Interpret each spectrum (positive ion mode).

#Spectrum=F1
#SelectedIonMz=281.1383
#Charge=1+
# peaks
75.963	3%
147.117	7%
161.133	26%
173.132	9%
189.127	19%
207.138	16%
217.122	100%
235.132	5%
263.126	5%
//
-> Likely formula C15H20O5 ([M+H]+, ion C15H21O5+). Confidence 0.96. tR 4.3 min.
Assigned peaks: m/z 147.117 C11H15+; m/z 161.133 C12H17+; m/z 173.132 C13H17+; m/z 189.127 C13H17O+; m/z 207.138 C13H19O2+; m/z 217.122 C14H17O2+; m/z 235.132 C14H19O3+

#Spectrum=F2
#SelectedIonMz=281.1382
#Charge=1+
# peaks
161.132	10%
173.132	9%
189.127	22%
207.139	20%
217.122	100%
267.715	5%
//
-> Likely formula C15H20O5 ([M+H]+, ion C15H21O5+). Confidence 0.96. tR 4.4 min.
Assigned peaks: m/z 161.132 C12H17+; m/z 173.132 C13H17+; m/z 189.127 C13H17O+; m/z 217.122 C14H17O2+

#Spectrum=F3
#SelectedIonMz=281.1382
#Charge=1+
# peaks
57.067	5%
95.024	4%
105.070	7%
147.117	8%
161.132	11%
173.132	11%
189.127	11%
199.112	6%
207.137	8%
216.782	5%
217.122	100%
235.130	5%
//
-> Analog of 8-hydroxy-4-(propan-2-ylidene)-10-oxatricyclo[7.2.1.01,5]dodecane-8-carboxylic acid (CC(C)=C1CCC23COC(C2)C(O)(C(=O)O)CCC13); mass difference +13.9793, +O -H2. (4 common, 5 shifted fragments) Formula C15H20O5, [M+H]+. The formula is firmer than the structure. tR 4.4 min.
Assigned peaks: m/z 105.070 C8H9+; m/z 147.117 C11H15+; m/z 161.132 C12H17+; m/z 173.132 C13H17+; m/z 189.127 C13H17O+; m/z 199.112 C14H15O+; m/z 217.122 C14H17O2+

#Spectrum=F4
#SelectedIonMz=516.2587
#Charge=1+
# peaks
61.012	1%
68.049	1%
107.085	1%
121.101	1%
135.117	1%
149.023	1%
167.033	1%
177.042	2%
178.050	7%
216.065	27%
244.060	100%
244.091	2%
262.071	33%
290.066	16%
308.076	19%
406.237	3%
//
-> Likely formula C28H37NO8 ([M+H]+, ion C28H38NO8+). Likely class: Carboxylic acids and derivatives. Confidence 0.98. tR 5.2 min.
Possible structures for C28H37NO8 [M+H]+ (probability): 9% CC1CCC2C(C)(C)C(O)CCC2(C)C12Cc1c(O)cc3c(c1O2)C(=O)N(C(CCC(=O)O)C(=O)O)C3; 3% Spirodihydrobenzofuranlactam IV, CC1CCC2C(C)(C)C(O)CCC2(C)C12Cc1c(cc3c(c1O)CN(C(CCC(=O)O)C(=O)O)C3=O)O2; 88% none of these
Assigned peaks: m/z 178.050 C9H8NO3+; m/z 216.065 C12H10NO3+; m/z 244.060 C13H10NO4+; m/z 262.071 C13H12NO5+; m/z 290.066 C14H12NO6+; m/z 308.076 C14H14NO7+

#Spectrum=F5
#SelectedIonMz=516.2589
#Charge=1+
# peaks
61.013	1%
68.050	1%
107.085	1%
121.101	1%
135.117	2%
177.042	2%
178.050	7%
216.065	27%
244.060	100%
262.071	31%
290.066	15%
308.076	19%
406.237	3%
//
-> Likely formula C28H37NO8 ([M+H]+, ion C28H38NO8+). Likely class: Carboxylic acids and derivatives. Confidence 0.98. tR 5.2 min.
Possible structures for C28H37NO8 [M+H]+ (probability): 9% CC1CCC2C(C)(C)C(O)CCC2(C)C12Cc1c(O)cc3c(c1O2)C(=O)N(C(CCC(=O)O)C(=O)O)C3; 3% Spirodihydrobenzofuranlactam IV, CC1CCC2C(C)(C)C(O)CCC2(C)C12Cc1c(cc3c(c1O)CN(C(CCC(=O)O)C(=O)O)C3=O)O2; 88% none of these
Assigned peaks: m/z 178.050 C9H8NO3+; m/z 216.065 C12H10NO3+; m/z 244.060 C13H10NO4+; m/z 262.071 C13H12NO5+; m/z 290.066 C14H12NO6+; m/z 308.076 C14H14NO7+

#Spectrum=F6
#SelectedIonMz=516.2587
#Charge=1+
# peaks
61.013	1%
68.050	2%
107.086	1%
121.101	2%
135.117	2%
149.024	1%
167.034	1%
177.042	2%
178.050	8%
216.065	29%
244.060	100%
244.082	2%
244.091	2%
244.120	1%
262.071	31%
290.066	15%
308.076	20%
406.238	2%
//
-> Composition C28H38NO8+; not identified further. Confidence 1.00. tR 5.2 min.
Assigned peaks: m/z 178.050 C9H8NO3+; m/z 216.065 C12H10NO3+; m/z 244.060 C13H10NO4+; m/z 262.071 C13H12NO5+; m/z 290.066 C14H12NO6+; m/z 308.076 C14H14NO7+

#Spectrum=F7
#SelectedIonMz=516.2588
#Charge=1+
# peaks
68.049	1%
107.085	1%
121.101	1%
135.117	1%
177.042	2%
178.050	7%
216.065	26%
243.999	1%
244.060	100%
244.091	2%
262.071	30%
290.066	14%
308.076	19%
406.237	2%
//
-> Likely formula C28H37NO8 ([M+H]+, ion C28H38NO8+). Likely class: Carboxylic acids and derivatives. Confidence 0.98. tR 5.3 min.
Possible structures for C28H37NO8 [M+H]+ (probability): 9% CC1CCC2C(C)(C)C(O)CCC2(C)C12Cc1c(O)cc3c(c1O2)C(=O)N(C(CCC(=O)O)C(=O)O)C3; 3% Spirodihydrobenzofuranlactam IV, CC1CCC2C(C)(C)C(O)CCC2(C)C12Cc1c(cc3c(c1O)CN(C(CCC(=O)O)C(=O)O)C3=O)O2; 88% none of these
Assigned peaks: m/z 178.050 C9H8NO3+; m/z 216.065 C12H10NO3+; m/z 244.060 C13H10NO4+; m/z 262.071 C13H12NO5+; m/z 290.066 C14H12NO6+; m/z 308.076 C14H14NO7+

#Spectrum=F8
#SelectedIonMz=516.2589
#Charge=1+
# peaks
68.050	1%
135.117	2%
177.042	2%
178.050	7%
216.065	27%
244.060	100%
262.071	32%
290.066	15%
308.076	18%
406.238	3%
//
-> Likely formula C28H37NO8 ([M+H]+, ion C28H38NO8+). Likely class: Carboxylic acids and derivatives. Confidence 0.98. tR 5.3 min.
Possible structures for C28H37NO8 [M+H]+ (probability): 9% CC1CCC2C(C)(C)C(O)CCC2(C)C12Cc1c(O)cc3c(c1O2)C(=O)N(C(CCC(=O)O)C(=O)O)C3; 3% Spirodihydrobenzofuranlactam IV, CC1CCC2C(C)(C)C(O)CCC2(C)C12Cc1c(cc3c(c1O)CN(C(CCC(=O)O)C(=O)O)C3=O)O2; 88% none of these
Assigned peaks: m/z 178.050 C9H8NO3+; m/z 216.065 C12H10NO3+; m/z 244.060 C13H10NO4+; m/z 262.071 C13H12NO5+; m/z 290.066 C14H12NO6+; m/z 308.076 C14H14NO7+

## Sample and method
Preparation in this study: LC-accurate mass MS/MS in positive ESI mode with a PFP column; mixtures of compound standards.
Run details: material: mixture of reference compounds (metabolites and exposome chemicals); run type: standard; method: positive ESI, PFP column
Project: 2022 CASMI Contest - Raw Data
Keywords: CASMI Metabolomics
MassIVE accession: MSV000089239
